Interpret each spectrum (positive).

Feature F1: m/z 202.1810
202.182 27 C11H24NO2+ (precursor)
194.991 5
176.981 9
174.985 5
158.971 4
146.119 2 C7H16NO2+
140.961 3
123.117 9 C9H15+
103.096 3
102.091 100 C5H12NO+
85.065 18 C5H9O+
84.961 3
84.081 22 C5H10N+
81.070 8 C6H9+
Annotation: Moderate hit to 4-Hydroxy-1-(2-hydroxyethyl)-2,2,6,6-tetramethylpiperidine, CC1(C)CC(O)CC(C)(C)N1CCO; C11H23NO2 as [M+H]+. The formula is firmer than the structure. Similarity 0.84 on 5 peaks. RT 16 s.

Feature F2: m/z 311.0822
311.082 18 C12H15N4O4S+ (precursor)
245.104 12 C12H13N4O2+
230.081 5
218.024 9 C6H8N3O4S+
173.059 8
157.080 7
156.078 100 C6H10N3O2+
156.012 42 C6H6NO2S+
155.069 9
154.062 11 C6H8N3O2+
141.054 4
110.060 3
108.044 39 C6H6NO+
92.050 21 C6H6N+
Annotation: Composition C12H15N4O4S+; not identified further. Class: Benzene and substituted derivatives. Estimated probability 1.00. RT 229 s.

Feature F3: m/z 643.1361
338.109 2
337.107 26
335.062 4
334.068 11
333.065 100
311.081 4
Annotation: Composition C24H28N8NaO8S2+; not identified further. Estimated probability 0.98. RT 233 s.

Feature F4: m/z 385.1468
385.143 12 C18H21N6O2S+ (precursor)
336.917 6
319.166 5 C18H19N6+
300.893 5
262.069 13
215.104 8
214.098 75 C12H12N3O+
204.044 19
202.110 5 C10H12N5+
200.117 24 C12H14N3+
199.107 30
198.103 100
186.036 12
124.088 9 C6H10N3+
Annotation: C18H21N6O2S+; most likely C18H20N6O2S as [M+H]+. No structure assigned. Class: Benzene and substituted derivatives. Estimated probability 0.96. RT 265 s.
Chance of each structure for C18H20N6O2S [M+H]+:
Cc1cc(C)nc(Nc2ccc(S(=O)(=O)Nc3nc(C)cc(C)n3)cc2)n1 (in silico): 0.23
not listed: 0.77

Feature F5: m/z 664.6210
664.625 52
662.619 3
313.303 4
312.301 29
311.295 100 C20H39O2+
310.283 21
309.280 89 C20H37O2+
309.236 5
283.263 4 C18H35O2+
265.963 3
256.960 6
226.952 21
158.965 15
90.976 4
Annotation: C42H82NO4+; most likely C42H82NO4 as [M]+. No structure assigned. Estimated probability 0.91. RT 709 s.
Chance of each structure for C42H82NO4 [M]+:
CCCCCCCCC=CCCCCCCCC(=O)OCC[N+](C)(C)CCOC(=O)CCCCCCCCCCCCCCCCC (in silico): 0.20
not listed: 0.80

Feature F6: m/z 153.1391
153.139 100 C9H17N2+ (precursor)
137.108 3 C8H13N2+
125.107 12 C7H13N2+
111.091 7 C6H11N2+
96.081 9 C6H10N+
Annotation: Composition C9H17N2+; not identified further. Class: Azepanes. Estimated probability 1.00. RT 725 s.

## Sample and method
MS platform: impact
Method: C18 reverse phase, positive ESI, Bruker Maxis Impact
Run type: blank
Dataset: SEED Grants - - Fecal
